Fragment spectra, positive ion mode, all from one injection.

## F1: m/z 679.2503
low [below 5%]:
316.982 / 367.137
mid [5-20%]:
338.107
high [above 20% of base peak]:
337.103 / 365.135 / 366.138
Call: Level 4: C21H48N2O20P+. Retention 0.3 min.

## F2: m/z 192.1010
mid [5-20%]:
87.938 / 92.902 / 107.050 [C7H7O+ (C4H7NO lost)] / 108.080 [C7H10N+ (C4H4O2 lost)] / 109.083 / 134.013 / 135.066 / 151.092 / 164.067
high [above 20% of base peak]:
106.066 [C7H8N+ (C4H6O2 lost)] / 122.060 [C7H8NO+ (C4H6O lost)] / 134.060 [C8H8NO+ (C3H6O lost)] / 150.094 / 192.099
Call: Composition C11H14NO2+; not identified further. Retention 3.2 min.

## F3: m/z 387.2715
low [below 5%]:
147.077 / 159.016 / 177.039 / 183.150 / 196.131 / 197.134 / 199.077 / 215.026 / 224.142
mid [5-20%]:
206.133 / 223.143 [C12H19N2O2+ (C8H17N2Na lost)]
high [above 20% of base peak]:
178.120 [C9H17NNaO+] / 205.130 [C10H18N2NaO+ (C10H18N2O lost)]
Call: Composition C20H36N4NaO2+; not identified further. Retention 4.0 min.

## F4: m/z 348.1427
low [below 5%]:
109.028 / 150.061
mid [5-20%]:
122.028 / 166.060
high [above 20% of base peak]:
105.033 [C7H5O+] / 121.028 [C7H5O2+] / 149.060 [C9H9O2+ (C9H13NO4 lost)] / 165.054 [C9H9O3+ (C9H13NO3 lost)]
Call: Composition C18H22NO6+; not identified further. Another ion of the same compound would help confirm this. Retention 5.5 min.

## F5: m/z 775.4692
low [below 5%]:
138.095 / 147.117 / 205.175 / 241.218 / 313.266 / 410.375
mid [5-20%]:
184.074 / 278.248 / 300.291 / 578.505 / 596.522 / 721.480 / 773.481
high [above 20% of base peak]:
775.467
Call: Not annotated. Retention 8.8 min.

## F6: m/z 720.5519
low [below 5%]:
124.996 / 186.078 / 310.061 / 337.104 [C13H22O8P+] / 533.301 / 577.517 / 651.337 / 665.308 / 666.311 / 717.501 / 718.438
mid [5-20%]:
185.075 / 720.549 [C39H79NO8P+ (precursor)]
high [above 20% of base peak]:
184.073 [C5H15NO4P+]
Call: phosphatidylcholine; PC 31:0; C39H78NO8P; [M+H]+. Retention 9.1 min.

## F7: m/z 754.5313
low [below 5%]:
243.210 [C18H27+] / 361.270 / 387.275 / 467.339 / 542.482 / 570.515 / 751.496 / 752.558
mid [5-20%]:
260.238 [C18H30N+] / 396.345 [C24H46NO3+] / 571.471 [C37H63O4+ (C5H14NO4P lost)] / 695.448 / 754.526
high [above 20% of base peak]:
184.073 [C5H15NO4P+]
Call: PC 34:4, C42H76NO8P, [M+H]+; phosphatidylcholine by its class-specific fragments. Retention 9.4 min.

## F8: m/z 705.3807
low [below 5%]:
175.131 / 365.143 [C25H18FN2+] / 375.175 / 477.248 [C27H33N4O4+] / 575.266 / 650.318 / 702.951
mid [5-20%]:
184.074 [C10H8N4+•] / 361.160 [C24H22FO2+] / 447.196 / 476.236 [C33H31FNO+] / 649.320 [C39H42FN4O4+ (C4H8 lost)] / 703.520
high [above 20% of base peak]:
705.380 [C43H50FN4O4+ (precursor)]
Call: Level 4: C43H49FN4O4 | [M+H]+. Retention 9.5 min.

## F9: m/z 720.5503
low [below 5%]:
265.069 / 310.992 / 315.023 / 321.058 / 717.490
mid [5-20%]:
264.997 / 311.079 / 367.136 / 389.096 / 577.519 [C37H69O4+ (C2H10NO4P lost)] / 667.338 / 720.540
high [above 20% of base peak]:
184.073 [C5H15NO4P+] / 333.035
Call: Fragments are those of a phosphatidylcholine. Mass fits PC 31:0, C39H78NO8P, as [M+H]+. Retention 9.6 min.

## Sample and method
Organism: Homo sapiens
MS platform: maXis
Study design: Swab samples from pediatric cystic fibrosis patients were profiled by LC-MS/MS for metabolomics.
Clinical group: pediatric cystic fibrosis
Method: maXis LC-MS/MS
Data set: Pediatric CF samples
Tags: Cystic fibrosis, pediatric
